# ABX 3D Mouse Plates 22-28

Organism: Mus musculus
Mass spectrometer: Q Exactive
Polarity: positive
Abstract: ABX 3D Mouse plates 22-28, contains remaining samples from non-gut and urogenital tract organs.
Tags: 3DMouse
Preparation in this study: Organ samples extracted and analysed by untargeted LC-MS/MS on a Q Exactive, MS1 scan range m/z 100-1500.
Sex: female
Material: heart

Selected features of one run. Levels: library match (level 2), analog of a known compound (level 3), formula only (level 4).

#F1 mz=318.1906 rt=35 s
mz[60.081]=6 [C3H10N+]
mz[69.070]=18 [C5H9+]
mz[71.049]=16 [C4H7O+]
mz[84.081]=4 [C5H10N+]
mz[85.029]=10 [C4H5O2+]
mz[86.096]=6 [C5H12N+]
mz[97.065]=8 [C6H9O+]
mz[106.128]=4
mz[115.075]=36 [C6H11O2+]
mz[157.085]=6 [C8H13O3+]
mz[171.989]=4
mz[241.106]=5
mz[318.191]=100 [precursor]
Annotation: Composition C15H28NO6+; not identified further. Confidence 0.99.

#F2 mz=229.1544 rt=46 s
mz[70.065]=100 [C4H8N+]
mz[84.960]=8
mz[86.096]=10 [C5H12N+]
mz[142.086]=13 [C7H12NO2+]
mz[150.102]=9
mz[156.065]=4
mz[196.108]=27
mz[197.111]=6
mz[229.154]=90 [precursor]
Annotation: Composition C11H21N2O3+; not identified further. Likely class: Carboxylic acids and derivatives. Confidence 0.95.

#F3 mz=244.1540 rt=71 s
mz[61.010]=4
mz[83.049]=7 [C5H7O+]
mz[84.960]=4
mz[85.028]=100 [C4H5O2+]
mz[101.059]=4
mz[105.138]=4
mz[116.033]=4
mz[143.944]=4
mz[185.080]=26 [C9H13O4+]
mz[244.154]=14 [precursor]
Annotation: Composition C12H22NO4+; not identified further. Likely class: Fatty Acyls. Confidence 1.00.

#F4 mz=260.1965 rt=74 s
mz[84.081]=100 [C5H10N+]
mz[101.107]=6 [C5H13N2+]
mz[129.102]=16 [C6H13N2O+]
mz[147.112]=13 [C6H15N2O2+]
mz[200.854]=3
mz[243.171]=11 [C12H23N2O3+]
mz[260.196]=28 [precursor]
Annotation: Level 2: H-Lys-Leu-OH | C12H25N3O3 | [M+H]+ | NCCCCC(N)C(=O)NC(CC(C)C)C(=O)O No standard was run, so an isomer is possible. Belongs to Organic acids and derivatives > Carboxylic acids and derivatives.

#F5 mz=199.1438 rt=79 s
mz[69.070]=6 [C5H9+]
mz[72.045]=5 [C3H6NO+]
mz[74.097]=87 [C4H12N+]
mz[84.960]=10
mz[93.933]=4
mz[95.085]=6 [C7H11+]
mz[100.076]=21 [C5H10NO+]
mz[106.867]=4
mz[111.024]=5
mz[154.122]=7 [C9H16NO+]
mz[176.981]=23
mz[181.133]=24 [C10H17N2O+]
mz[194.943]=7
mz[199.144]=100 [precursor]
Annotation: Composition C10H19N2O2+; not identified further. Confidence 0.96.
